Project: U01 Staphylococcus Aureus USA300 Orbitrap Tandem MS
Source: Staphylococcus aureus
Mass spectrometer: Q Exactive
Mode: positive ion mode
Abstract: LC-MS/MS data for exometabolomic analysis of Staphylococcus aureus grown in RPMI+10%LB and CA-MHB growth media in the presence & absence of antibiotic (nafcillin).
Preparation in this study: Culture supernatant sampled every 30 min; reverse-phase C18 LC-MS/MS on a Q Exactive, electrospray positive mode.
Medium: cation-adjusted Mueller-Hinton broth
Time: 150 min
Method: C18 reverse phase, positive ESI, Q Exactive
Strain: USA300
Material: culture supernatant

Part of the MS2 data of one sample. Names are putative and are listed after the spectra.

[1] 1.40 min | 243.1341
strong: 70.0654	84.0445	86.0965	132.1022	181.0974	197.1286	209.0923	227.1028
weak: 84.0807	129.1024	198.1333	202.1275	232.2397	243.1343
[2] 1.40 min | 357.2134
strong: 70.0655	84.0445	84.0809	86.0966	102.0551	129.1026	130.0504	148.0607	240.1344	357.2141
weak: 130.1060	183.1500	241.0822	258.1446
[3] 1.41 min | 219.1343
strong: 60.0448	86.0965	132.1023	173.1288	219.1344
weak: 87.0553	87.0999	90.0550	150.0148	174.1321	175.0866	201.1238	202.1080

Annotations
1 (243.1341): Composition C11H19N2O4+; not identified further. Class: Carboxylic acids and derivatives. Estimated probability 1.00.
Assigned peaks: m/z 70.0654 C4H8N+ loss of C7H11NO4; m/z 84.0445 C4H6NO+ loss of C7H13NO3; m/z 84.0807 C5H10N+ loss of C6H9NO4; m/z 86.0965 C5H12N+ loss of C6H7NO4; m/z 129.1024 C6H13N2O+ loss of C5H6O3; m/z 132.1022 C6H14NO2+ loss of C5H5NO2; m/z 181.0974 C9H13N2O2+ loss of C2H6O2; m/z 197.1286 C10H17N2O2+ loss of CH2O2; m/z 209.0923 C10H13N2O3+ loss of CH6O; m/z 227.1028 C10H15N2O4+ loss of CH4; m/z 243.1343 precursor
2 (357.2134): Composition C16H29N4O5+; not identified further. Estimated probability 0.99.
Assigned peaks: m/z 70.0655 C4H8N+; m/z 84.0445 C4H6NO+; m/z 84.0809 C5H10N+; m/z 86.0966 C5H12N+; m/z 102.0551 C4H8NO2+; m/z 129.1026 C6H13N2O+; m/z 130.0504 C5H8NO3+; m/z 148.0607 C5H10NO4+; m/z 183.1500 C10H19N2O+ loss of C6H10N2O4; m/z 240.1344 C11H18N3O3+ loss of C5H11NO2; m/z 241.0822 C10H13N2O5+ loss of C6H16N2; m/z 258.1446 C11H20N3O4+ loss of C5H9NO; m/z 357.2141 precursor
3 (219.1343): C9H18N2O4, seen as [M+H]+. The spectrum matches Serylleucine, CC(C)CC(NC(=O)C(N)CO)C(=O)O (MSI level 2). Stereochemistry is not determined. Compound class: Organic acids and derivatives / Carboxylic acids and derivatives.
Assigned peaks: m/z 60.0448 C2H6NO+ loss of C7H13NO3; m/z 86.0965 C5H12N+ loss of C4H7NO4; m/z 87.0553 C3H7N2O+ loss of C6H12O3; m/z 90.0550 C3H8NO2+ loss of C6H11NO2; m/z 132.1023 C6H14NO2+ loss of C3H5NO2; m/z 173.1288 C8H17N2O2+ loss of CH2O2; m/z 201.1238 C9H17N2O3+ loss of H2O; m/z 202.1080 C9H16NO4+ loss of NH3; m/z 219.1344 precursor
